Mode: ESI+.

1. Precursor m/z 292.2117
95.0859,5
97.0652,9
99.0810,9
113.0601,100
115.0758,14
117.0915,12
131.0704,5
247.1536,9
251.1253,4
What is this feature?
Composition C14H30NO5+; not identified further. (p = 0.99). Retention 363 s.
Annotated peaks: m/z 131.0704 C6H11O3+; m/z 117.0915 C6H13O2+; m/z 115.0758 C6H11O2+; m/z 113.0601 C6H9O2+; m/z 99.0810 C6H11O+; m/z 97.0652 C6H9O+; m/z 95.0859 C7H11+

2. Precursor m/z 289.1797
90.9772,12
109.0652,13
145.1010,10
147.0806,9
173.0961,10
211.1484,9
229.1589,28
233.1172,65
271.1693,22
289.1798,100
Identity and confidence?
Composition C18H25O3+; not identified further. (p = 0.99). Retention 374 s.
Annotated peaks: m/z 289.1798 C18H25O3+ (precursor); m/z 271.1693 C18H23O2+ loss of H2O; m/z 233.1172 C14H17O3+ loss of C4H8; m/z 229.1589 C16H21O+ loss of C2H4O2; m/z 211.1484 C16H19+ loss of C2H6O3; m/z 173.0961 C12H13O+; m/z 147.0806 C10H11O+; m/z 145.1010 C11H13+; m/z 109.0652 C7H9O+

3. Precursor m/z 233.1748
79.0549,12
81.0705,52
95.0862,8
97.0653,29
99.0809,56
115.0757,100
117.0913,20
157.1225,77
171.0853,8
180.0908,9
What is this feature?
Composition C12H25O4+; not identified further. (p = 0.99). Retention 374 s.
Annotated peaks: m/z 157.1225 C9H17O2+ loss of C3H8O2; m/z 117.0913 C6H13O2+; m/z 115.0757 C6H11O2+; m/z 99.0809 C6H11O+; m/z 97.0653 C6H9O+; m/z 95.0862 C7H11+; m/z 81.0705 C6H9+; m/z 79.0549 C6H7+

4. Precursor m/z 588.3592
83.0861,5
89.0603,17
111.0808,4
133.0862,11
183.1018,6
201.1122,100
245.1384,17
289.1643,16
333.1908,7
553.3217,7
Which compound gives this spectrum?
Ion C26H54NO13+, likely [M+NH4]+ of C26H50O13; structure open. (p = 0.99). Retention 375 s.
Ranked candidates for C26H50O13 [M+NH4]+: O=C(CCCCCCC(=O)OCCOCCOCCOCCOCCO)OCCOCCOCCOCCO (in silico) (0.19); something else (0.81)
Annotated peaks: m/z 245.1384 C12H21O5+; m/z 201.1122 C10H17O4+; m/z 183.1018 C10H15O3+; m/z 133.0862 C6H13O3+; m/z 111.0808 C7H11O+; m/z 89.0603 C4H9O2+; m/z 83.0861 C6H11+

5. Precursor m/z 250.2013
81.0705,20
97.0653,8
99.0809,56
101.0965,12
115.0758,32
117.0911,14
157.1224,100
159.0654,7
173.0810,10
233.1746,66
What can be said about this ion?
Ion C12H28NO4+, likely [M+NH4]+ of C12H24O4; structure open. (p = 0.97). Retention 377 s.
Annotated peaks: m/z 233.1746 C12H25O4+ loss of NH3; m/z 157.1224 C9H17O2+ loss of C3H11NO2; m/z 117.0911 C6H13O2+; m/z 115.0758 C6H11O2+; m/z 101.0965 C6H13O+; m/z 99.0809 C6H11O+; m/z 97.0653 C6H9O+; m/z 81.0705 C6H9+

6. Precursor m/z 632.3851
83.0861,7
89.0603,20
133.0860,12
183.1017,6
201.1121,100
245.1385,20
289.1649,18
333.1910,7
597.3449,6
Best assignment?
Ion C28H58NO14+, likely [M+NH4]+ of C28H54O14; structure open. (p = 0.99). Retention 379 s.
Ranked candidates for C28H54O14 [M+NH4]+: O=C(CCCCCCC(=O)OCCOCCOCCOCCOCCO)OCCOCCOCCOCCOCCO (in silico) (0.13); O=C(O)CCCCCCC(=O)OCCOCCOCCOCCOCCOCCOCCOCCOCCOCCO (in silico) (0.06); something else (0.81)
Annotated peaks: m/z 333.1910 C16H29O7+; m/z 289.1649 C14H25O6+; m/z 245.1385 C12H21O5+; m/z 201.1121 C10H17O4+; m/z 183.1017 C10H15O3+; m/z 133.0860 C6H13O3+; m/z 89.0603 C4H9O2+; m/z 83.0861 C6H11+

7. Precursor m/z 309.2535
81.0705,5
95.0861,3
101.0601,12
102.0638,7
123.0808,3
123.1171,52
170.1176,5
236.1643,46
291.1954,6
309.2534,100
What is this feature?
Ion C18H33N2O2+, likely [M+H]+ of C18H32N2O2; structure open. (p = 0.92). Retention 381 s.
Annotated peaks: m/z 309.2534 C18H33N2O2+ (precursor); m/z 236.1643 C14H22NO2+ loss of C4H11N; m/z 170.1176 C9H16NO2+; m/z 123.1171 C9H15+; m/z 123.0808 C8H11O+; m/z 101.0601 C5H9O2+; m/z 95.0861 C7H11+; m/z 81.0705 C6H9+

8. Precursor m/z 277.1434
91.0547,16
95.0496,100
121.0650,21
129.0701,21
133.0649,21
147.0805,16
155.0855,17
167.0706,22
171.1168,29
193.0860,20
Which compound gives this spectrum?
Composition C16H21O4+; not identified further. (p = 1.00). Retention 384 s.
Annotated peaks: m/z 193.0860 C11H13O3+ loss of C5H8O; m/z 171.1168 C13H15+; m/z 167.0706 C9H11O3+; m/z 155.0855 C12H11+; m/z 147.0805 C10H11O+; m/z 133.0649 C9H9O+; m/z 129.0701 C10H9+; m/z 121.0650 C8H9O+; m/z 95.0496 C6H7O+; m/z 91.0547 C7H7+

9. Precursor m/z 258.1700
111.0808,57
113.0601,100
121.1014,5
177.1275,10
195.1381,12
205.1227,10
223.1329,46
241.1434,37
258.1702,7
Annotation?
Ion C13H24NO4+, likely [M+NH4]+ of C13H20O4; structure open. (p = 0.99). Retention 384 s.
Annotated peaks: m/z 258.1702 C13H24NO4+ (precursor); m/z 241.1434 C13H21O4+ loss of NH3; m/z 223.1329 C13H19O3+ loss of H2O + NH3; m/z 205.1227 C13H17O2+ loss of 2 H2O + NH3; m/z 195.1381 C12H19O2+ loss of CH5NO2; m/z 177.1275 C12H17O+ loss of CH7NO3; m/z 121.1014 C9H13+; m/z 113.0601 C6H9O2+; m/z 111.0808 C7H11O+

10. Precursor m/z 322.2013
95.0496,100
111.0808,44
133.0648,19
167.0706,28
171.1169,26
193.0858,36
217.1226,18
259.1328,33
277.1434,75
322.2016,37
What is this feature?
Composition C18H28NO4+; not identified further. (p = 0.99). Retention 384 s.
Annotated peaks: m/z 322.2016 C18H28NO4+ (precursor); m/z 277.1434 C16H21O4+ loss of C2H7N; m/z 259.1328 C16H19O3+ loss of C2H9NO; m/z 217.1226 C14H17O2+; m/z 193.0858 C11H13O3+; m/z 171.1169 C13H15+; m/z 167.0706 C9H11O3+; m/z 133.0648 C9H9O+; m/z 111.0808 C7H11O+; m/z 95.0496 C6H7O+

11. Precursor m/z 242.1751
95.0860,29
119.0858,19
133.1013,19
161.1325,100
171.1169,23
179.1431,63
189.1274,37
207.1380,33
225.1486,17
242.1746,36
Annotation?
Composition C13H24NO3+; not identified further. (p = 0.99). Retention 386 s.
Annotated peaks: m/z 242.1746 C13H24NO3+ (precursor); m/z 225.1486 C13H21O3+ loss of NH3; m/z 207.1380 C13H19O2+ loss of H2O + NH3; m/z 189.1274 C13H17O+ loss of 2 H2O + NH3; m/z 179.1431 C12H19O+ loss of CH5NO2; m/z 171.1169 C13H15+ loss of H9NO3; m/z 161.1325 C12H17+ loss of CH7NO3; m/z 133.1013 C10H13+; m/z 119.0858 C9H11+; m/z 95.0860 C7H11+

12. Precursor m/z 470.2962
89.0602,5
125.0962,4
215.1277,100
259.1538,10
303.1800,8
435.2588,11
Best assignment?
Ion C21H44NO10+, likely [M+NH4]+ of C21H40O10; structure open. (p = 0.98). Retention 389 s.
Ranked candidates for C21H40O10 [M+NH4]+: O=C(O)CCCCCCCC(=O)OCCOCCOCCOCCOCCOCCO (in silico) (0.21); something else (0.79)
Annotated peaks: m/z 215.1277 C11H19O4+; m/z 125.0962 C8H13O+; m/z 89.0602 C4H9O2+

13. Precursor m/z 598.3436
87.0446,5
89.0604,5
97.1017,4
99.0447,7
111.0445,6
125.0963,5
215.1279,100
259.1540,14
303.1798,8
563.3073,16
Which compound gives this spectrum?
Ion C27H52NO13+, likely [M+NH4]+ of C27H48O13; structure open. (p = 0.96). Retention 396 s.
Annotated peaks: m/z 563.3073 C27H47O12+ loss of H2O + NH3; m/z 259.1540 C13H23O5+; m/z 215.1279 C11H19O4+; m/z 125.0963 C8H13O+; m/z 111.0445 C6H7O2+; m/z 99.0447 C5H7O2+; m/z 97.1017 C7H13+; m/z 89.0604 C4H9O2+; m/z 87.0446 C4H7O2+

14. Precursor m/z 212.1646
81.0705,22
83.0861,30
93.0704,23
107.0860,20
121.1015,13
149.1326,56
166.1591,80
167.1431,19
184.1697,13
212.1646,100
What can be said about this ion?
Composition C12H22NO2+; not identified further. (p = 1.00). Retention 397 s.
Annotated peaks: m/z 212.1646 C12H22NO2+ (precursor); m/z 184.1697 C11H22NO+ loss of CO; m/z 167.1431 C11H19O+ loss of CH3NO; m/z 166.1591 C11H20N+ loss of CH2O2; m/z 149.1326 C11H17+ loss of CH5NO2; m/z 121.1015 C9H13+ loss of C3H9NO2; m/z 107.0860 C8H11+; m/z 93.0704 C7H9+; m/z 83.0861 C6H11+; m/z 81.0705 C6H9+

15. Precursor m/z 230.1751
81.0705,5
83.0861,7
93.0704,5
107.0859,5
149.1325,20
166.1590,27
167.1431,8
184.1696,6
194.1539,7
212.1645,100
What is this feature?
Ion C12H24NO3+, likely [M+H]+ of C12H23NO3; structure open. (p = 0.98). Retention 398 s.
Ranked candidates for C12H23NO3 [M+H]+: 12-amino-12-oxododecanoic acid, NC(=O)CCCCCCCCCCC(=O)O (in silico) (0.21); something else (0.79)
Annotated peaks: m/z 212.1645 C12H22NO2+ loss of H2O; m/z 194.1539 C12H20NO+ loss of 2 H2O; m/z 184.1696 C11H22NO+ loss of CH2O2; m/z 167.1431 C11H19O+ loss of CH5NO2; m/z 166.1590 C11H20N+ loss of CH2O2 + H2O; m/z 149.1325 C11H17+ loss of CH7NO3; m/z 107.0859 C8H11+; m/z 93.0704 C7H9+; m/z 83.0861 C6H11+; m/z 81.0705 C6H9+

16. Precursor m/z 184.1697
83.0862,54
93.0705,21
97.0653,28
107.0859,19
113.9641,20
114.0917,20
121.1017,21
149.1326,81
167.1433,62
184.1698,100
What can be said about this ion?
Composition C11H22NO+; not identified further. (p = 1.00). Retention 398 s.
Annotated peaks: m/z 184.1698 C11H22NO+ (precursor); m/z 167.1433 C11H19O+ loss of NH3; m/z 149.1326 C11H17+ loss of H2O + NH3; m/z 121.1017 C9H13+ loss of C2H9NO; m/z 114.0917 C6H12NO+ loss of C5H10; m/z 107.0859 C8H11+ loss of C3H11NO; m/z 97.0653 C6H9O+ loss of C5H13N; m/z 93.0705 C7H9+ loss of C4H13NO; m/z 83.0862 C6H11+

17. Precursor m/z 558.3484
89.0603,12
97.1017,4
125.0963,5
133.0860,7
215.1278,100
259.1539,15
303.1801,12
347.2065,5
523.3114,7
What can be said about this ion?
Ion C25H52NO12+, likely [M+NH4]+ of C25H48O12; structure open. (p = 1.00). Retention 401 s.
Ranked candidates for C25H48O12 [M+NH4]+: O=C(O)CCCCCCCC(=O)OCCOCCOCCOCCOCCOCCOCCOCCO (in silico) (0.13); O=C(CCCCCCCC(=O)OCCOCCOCCOCCO)OCCOCCOCCOCCO (in silico) (0.09); something else (0.78)
Annotated peaks: m/z 523.3114 C25H47O11+ loss of H2O + NH3; m/z 303.1801 C15H27O6+; m/z 259.1539 C13H23O5+; m/z 215.1278 C11H19O4+; m/z 133.0860 C6H13O3+; m/z 125.0963 C8H13O+; m/z 97.1017 C7H13+; m/z 89.0603 C4H9O2+

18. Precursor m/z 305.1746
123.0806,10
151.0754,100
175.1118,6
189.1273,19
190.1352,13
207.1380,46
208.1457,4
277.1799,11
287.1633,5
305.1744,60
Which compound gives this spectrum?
Composition C18H25O4+; not identified further. (p = 0.99). Retention 404 s.
Annotated peaks: m/z 305.1744 C18H25O4+ (precursor); m/z 277.1799 C17H25O3+ loss of CO; m/z 207.1380 C13H19O2+ loss of C5H6O2; m/z 190.1352 C13H18O+•; m/z 189.1273 C13H17O+; m/z 175.1118 C12H15O+; m/z 151.0754 C9H11O2+; m/z 123.0806 C8H11O+

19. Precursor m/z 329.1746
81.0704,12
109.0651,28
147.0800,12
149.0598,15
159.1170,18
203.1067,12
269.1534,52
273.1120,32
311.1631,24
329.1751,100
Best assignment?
Composition C20H25O4+; not identified further. (p = 1.00). Retention 404 s.
Annotated peaks: m/z 329.1751 C20H25O4+ (precursor); m/z 273.1120 C16H17O4+ loss of C4H8; m/z 269.1534 C18H21O2+ loss of C2H4O2; m/z 203.1067 C13H15O2+; m/z 159.1170 C12H15+; m/z 149.0598 C9H9O2+; m/z 147.0800 C10H11O+; m/z 109.0651 C7H9O+; m/z 81.0704 C6H9+

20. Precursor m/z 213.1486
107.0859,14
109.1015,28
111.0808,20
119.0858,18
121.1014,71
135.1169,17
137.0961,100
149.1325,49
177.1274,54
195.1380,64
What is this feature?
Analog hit: Loliolide | CC1(C)CC(O)CC2(C)OC(=O)C=C12 | [M+H]+ | delta +16.0313 | +CH4. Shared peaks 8, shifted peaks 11. Formula C12H20O3, [M+H]+. Treat the relationship as a lead only. Retention 404 s.
Annotated peaks: m/z 195.1380 C12H19O2+ loss of H2O; m/z 177.1274 C12H17O+ loss of 2 H2O; m/z 149.1325 C11H17+ loss of CH2O2 + H2O; m/z 137.0961 C9H13O+ loss of C3H8O2; m/z 135.1169 C10H15+ loss of C2H6O3; m/z 121.1014 C9H13+ loss of C3H8O3; m/z 119.0858 C9H11+ loss of C3H10O3; m/z 111.0808 C7H11O+; m/z 109.1015 C8H13+; m/z 107.0859 C8H11+

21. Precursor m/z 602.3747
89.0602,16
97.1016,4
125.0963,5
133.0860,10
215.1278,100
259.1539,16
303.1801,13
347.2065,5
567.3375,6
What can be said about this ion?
Ion C27H56NO13+, likely [M+NH4]+ of C27H52O13; structure open. (p = 0.98). Retention 407 s.
Ranked candidates for C27H52O13 [M+NH4]+: O=C(O)CCCCCCCC(=O)OCCOCCOCCOCCOCCOCCOCCOCCOCCO (in silico) (0.15); O=C(CCCCCCCC(=O)OCCOCCOCCOCCOCCO)OCCOCCOCCOCCO (in silico) (0.07); something else (0.78)
Annotated peaks: m/z 567.3375 C27H51O12+ loss of H2O + NH3; m/z 303.1801 C15H27O6+; m/z 259.1539 C13H23O5+; m/z 215.1278 C11H19O4+; m/z 133.0860 C6H13O3+; m/z 125.0963 C8H13O+; m/z 97.1016 C7H13+; m/z 89.0602 C4H9O2+

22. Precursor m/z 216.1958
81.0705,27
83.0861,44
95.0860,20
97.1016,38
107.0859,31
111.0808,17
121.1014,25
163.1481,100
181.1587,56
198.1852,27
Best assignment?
Composition C12H26NO2+; not identified further. (p = 1.00). Retention 408 s.
Annotated peaks: m/z 198.1852 C12H24NO+ loss of H2O; m/z 181.1587 C12H21O+ loss of H2O + NH3; m/z 163.1481 C12H19+ loss of 2 H2O + NH3; m/z 121.1014 C9H13+ loss of C3H13NO2; m/z 111.0808 C7H11O+; m/z 107.0859 C8H11+; m/z 97.1016 C7H13+; m/z 95.0860 C7H11+; m/z 83.0861 C6H11+; m/z 81.0705 C6H9+

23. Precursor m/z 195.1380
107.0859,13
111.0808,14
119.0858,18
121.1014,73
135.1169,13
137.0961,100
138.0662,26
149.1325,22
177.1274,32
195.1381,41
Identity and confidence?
Composition C12H19O2+; not identified further. (p = 1.00). Retention 408 s.
Annotated peaks: m/z 195.1381 C12H19O2+ (precursor); m/z 177.1274 C12H17O+ loss of H2O; m/z 149.1325 C11H17+ loss of CH2O2; m/z 137.0961 C9H13O+ loss of C3H6O; m/z 135.1169 C10H15+ loss of C2H4O2; m/z 121.1014 C9H13+ loss of C3H6O2; m/z 119.0858 C9H11+ loss of C3H8O2; m/z 111.0808 C7H11O+ loss of C5H8O; m/z 107.0859 C8H11+ loss of C4H8O2

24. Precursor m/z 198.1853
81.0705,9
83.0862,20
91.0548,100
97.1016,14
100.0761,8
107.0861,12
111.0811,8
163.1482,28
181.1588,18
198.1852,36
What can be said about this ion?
Composition C12H24NO+; not identified further. (p = 0.99). Retention 408 s.
Annotated peaks: m/z 198.1852 C12H24NO+ (precursor); m/z 181.1588 C12H21O+ loss of NH3; m/z 163.1482 C12H19+ loss of H2O + NH3; m/z 111.0811 C7H11O+ loss of C5H13N; m/z 107.0861 C8H11+ loss of C4H13NO; m/z 100.0761 C5H10NO+ loss of C7H14; m/z 97.1016 C7H13+; m/z 91.0548 C7H7+; m/z 83.0862 C6H11+; m/z 81.0705 C6H9+

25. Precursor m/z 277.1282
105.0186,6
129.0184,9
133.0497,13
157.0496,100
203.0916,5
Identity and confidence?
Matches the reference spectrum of Triethyl citrate. Formula C12H20O7, ion [M+H]+, structure CCOC(=O)CC(O)(CC(=O)OCC)C(=O)OCC. Retention 409 s.
Annotated peaks: m/z 203.0916 C9H15O5+ loss of C3H6O2; m/z 157.0496 C7H9O4+; m/z 133.0497 C5H9O4+; m/z 129.0184 C5H5O4+; m/z 105.0186 C3H5O4+

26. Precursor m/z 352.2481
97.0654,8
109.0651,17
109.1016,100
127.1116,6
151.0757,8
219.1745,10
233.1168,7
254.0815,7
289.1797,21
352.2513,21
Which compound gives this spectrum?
Ion C20H34NO4+, likely [M+NH4]+ of C20H30O4; structure open. (p = 0.93). Retention 410 s.
Annotated peaks: m/z 352.2513 C20H34NO4+ (precursor); m/z 289.1797 C18H25O3+ loss of C2H9NO; m/z 219.1745 C15H23O+; m/z 151.0757 C9H11O2+; m/z 127.1116 C8H15O+; m/z 109.1016 C8H13+; m/z 109.0651 C7H9O+; m/z 97.0654 C6H9O+

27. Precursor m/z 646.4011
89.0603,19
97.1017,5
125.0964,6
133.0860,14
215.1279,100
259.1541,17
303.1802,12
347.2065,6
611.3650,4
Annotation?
Ion C29H60NO14+, likely [M+NH4]+ of C29H56O14; structure open. (p = 0.99). Retention 411 s.
Ranked candidates for C29H56O14 [M+NH4]+: O=C(O)CCCCCCCC(=O)OCCOCCOCCOCCOCCOCCOCCOCCOCCOCCO (in silico) (0.16); something else (0.84)
Annotated peaks: m/z 611.3650 C29H55O13+ loss of H2O + NH3; m/z 347.2065 C17H31O7+; m/z 303.1802 C15H27O6+; m/z 259.1541 C13H23O5+; m/z 215.1279 C11H19O4+; m/z 133.0860 C6H13O3+; m/z 125.0964 C8H13O+; m/z 97.1017 C7H13+; m/z 89.0603 C4H9O2+

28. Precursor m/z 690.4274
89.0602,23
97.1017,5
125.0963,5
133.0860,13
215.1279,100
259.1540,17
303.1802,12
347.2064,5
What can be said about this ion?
Ion C31H64NO15+, likely [M+NH4]+ of C31H60O15; structure open. (p = 0.98). Retention 414 s.
Ranked candidates for C31H60O15 [M+NH4]+: O=C(O)CCCCCCCC(=O)OCCOCCOCCOCCOCCOCCOCCOCCOCCOCCOCCO (in silico) (0.20); something else (0.80)
Annotated peaks: m/z 347.2064 C17H31O7+; m/z 303.1802 C15H27O6+; m/z 259.1540 C13H23O5+; m/z 215.1279 C11H19O4+; m/z 133.0860 C6H13O3+; m/z 125.0963 C8H13O+; m/z 97.1017 C7H13+; m/z 89.0602 C4H9O2+

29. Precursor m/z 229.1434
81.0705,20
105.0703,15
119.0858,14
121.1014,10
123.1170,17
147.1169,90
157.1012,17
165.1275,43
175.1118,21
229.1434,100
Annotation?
Tentative: FA 12:2;O2 (C12H20O4, [M+H]+). The places of the oxygens and of any double bond are not determined. Retention 416 s.
Annotated peaks: m/z 229.1434 C12H21O4+ (precursor); m/z 175.1118 C12H15O+ loss of 3 H2O; m/z 165.1275 C11H17O+ loss of CH2O2 + H2O; m/z 157.1012 C12H13+ loss of H8O4; m/z 147.1169 C11H15+ loss of CH6O4; m/z 123.1170 C9H15+; m/z 121.1014 C9H13+; m/z 119.0858 C9H11+; m/z 105.0703 C8H9+; m/z 81.0705 C6H9+

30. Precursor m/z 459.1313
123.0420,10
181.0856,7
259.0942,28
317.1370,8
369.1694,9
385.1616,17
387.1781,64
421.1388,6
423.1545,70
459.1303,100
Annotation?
Unassigned. Retention 419 s.

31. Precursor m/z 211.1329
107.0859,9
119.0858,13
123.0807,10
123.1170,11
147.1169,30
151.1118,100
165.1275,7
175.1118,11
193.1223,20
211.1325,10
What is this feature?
Ion C12H19O3+, likely [M+H]+ of C12H18O3; structure open. (p = 0.86). Retention 421 s.
Annotated peaks: m/z 211.1325 C12H19O3+ (precursor); m/z 193.1223 C12H17O2+ loss of H2O; m/z 175.1118 C12H15O+ loss of 2 H2O; m/z 165.1275 C11H17O+ loss of CH2O2; m/z 151.1118 C10H15O+ loss of C2H4O2; m/z 147.1169 C11H15+ loss of CH2O2 + H2O; m/z 123.1170 C9H15+ loss of C3H4O3; m/z 123.0807 C8H11O+ loss of C4H8O2; m/z 119.0858 C9H11+ loss of C3H8O3; m/z 107.0859 C8H11+

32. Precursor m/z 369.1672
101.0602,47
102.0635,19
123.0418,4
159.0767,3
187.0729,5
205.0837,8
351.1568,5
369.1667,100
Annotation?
Composition C20H26NaO5+; not identified further. Another ion of the same compound would help confirm this. (p = 0.95). Retention 423 s.
Annotated peaks: m/z 369.1667 C20H26NaO5+ (precursor); m/z 351.1568 C20H24NaO4+ loss of H2O; m/z 205.0837 C10H14NaO3+; m/z 187.0729 C10H12NaO2+; m/z 123.0418 C5H8NaO2+; m/z 101.0602 C5H9O2+

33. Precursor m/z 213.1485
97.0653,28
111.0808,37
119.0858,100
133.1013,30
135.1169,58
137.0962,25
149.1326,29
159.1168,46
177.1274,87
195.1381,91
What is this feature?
Ion C12H21O3+, likely [M+H]+ of C12H20O3; structure open. (p = 0.88). Retention 428 s.
Annotated peaks: m/z 195.1381 C12H19O2+ loss of H2O; m/z 177.1274 C12H17O+ loss of 2 H2O; m/z 159.1168 C12H15+ loss of 3 H2O; m/z 149.1326 C11H17+ loss of CH2O2 + H2O; m/z 137.0962 C9H13O+ loss of C3H8O2; m/z 135.1169 C10H15+ loss of C2H6O3; m/z 133.1013 C10H13+ loss of C2H8O3; m/z 119.0858 C9H11+ loss of C3H10O3; m/z 111.0808 C7H11O+; m/z 97.0653 C6H9O+

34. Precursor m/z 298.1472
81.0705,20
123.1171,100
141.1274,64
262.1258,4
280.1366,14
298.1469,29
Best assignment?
Ion formula probably C15H24NO3S+. (p = 0.84). Retention 429 s.
Annotated peaks: m/z 298.1469 C15H24NO3S+ (precursor); m/z 280.1366 C15H22NO2S+ loss of H2O; m/z 262.1258 C15H20NOS+ loss of 2 H2O; m/z 141.1274 C9H17O+; m/z 123.1171 C9H15+; m/z 81.0705 C6H9+

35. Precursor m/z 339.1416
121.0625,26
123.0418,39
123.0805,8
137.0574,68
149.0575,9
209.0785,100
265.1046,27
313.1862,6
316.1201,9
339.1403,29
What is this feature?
Ion C15H24NaO7+, likely [M+Na]+ of C15H24O7; structure open. (p = 0.91). Retention 431 s.
Annotated peaks: m/z 339.1403 C15H24NaO7+ (precursor); m/z 265.1046 C12H18NaO5+ loss of C3H6O2; m/z 209.0785 C9H14NaO4+; m/z 149.0575 C7H10NaO2+; m/z 137.0574 C6H10NaO2+; m/z 123.0805 C8H11O+; m/z 123.0418 C5H8NaO2+; m/z 121.0625 C6H10NaO+

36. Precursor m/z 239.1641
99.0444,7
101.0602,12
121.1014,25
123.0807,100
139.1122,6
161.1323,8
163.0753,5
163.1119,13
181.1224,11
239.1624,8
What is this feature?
Composition C14H23O3+; not identified further. (p = 0.97). Retention 432 s.
Annotated peaks: m/z 239.1624 C14H23O3+ (precursor); m/z 181.1224 C11H17O2+ loss of C3H6O; m/z 163.1119 C11H15O+ loss of C3H8O2; m/z 161.1323 C12H17+ loss of C2H6O3; m/z 139.1122 C9H15O+; m/z 123.0807 C8H11O+; m/z 121.1014 C9H13+; m/z 101.0602 C5H9O2+; m/z 99.0444 C5H7O2+

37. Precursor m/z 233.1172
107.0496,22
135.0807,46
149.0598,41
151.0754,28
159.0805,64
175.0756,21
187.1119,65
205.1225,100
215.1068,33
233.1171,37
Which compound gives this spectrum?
Composition C14H17O3+; not identified further. (p = 1.00). Retention 432 s.
Ranked candidates for C14H18O4 [M+H-H2O]+: 2-(4-ethoxyphenyl)oxane-3-carboxylic acid, CCOc1ccc(C2OCCCC2C(=O)O)cc1 (0.13); something else (0.87)
Annotated peaks: m/z 233.1171 C14H17O3+ (precursor); m/z 215.1068 C14H15O2+ loss of H2O; m/z 205.1225 C13H17O2+ loss of CO; m/z 187.1119 C13H15O+ loss of CH2O2; m/z 175.0756 C11H11O2+ loss of C3H6O; m/z 159.0805 C11H11O+ loss of C3H6O2; m/z 151.0754 C9H11O2+ loss of C5H6O; m/z 149.0598 C9H9O2+ loss of C5H8O; m/z 135.0807 C9H11O+ loss of C5H6O2; m/z 107.0496 C7H7O+

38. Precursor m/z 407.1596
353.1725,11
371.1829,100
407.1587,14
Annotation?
Ion C20H29ClNaO5+, likely [M+Na]+ of C20H29ClO5; structure open. (p = 0.98). Retention 436 s.
Annotated peaks: m/z 407.1587 C20H29ClNaO5+ (precursor); m/z 371.1829 C20H28NaO5+ loss of HCl

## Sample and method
Sample origin: Pseudo-nitzschia multiseries
Instrument: Q Exactive
Extract: 20% methanol
Method: Q Exactive, positive mode, top5 DDA
Material: cell extract
Study: Pseudonitzschia Cell Extracts 191228
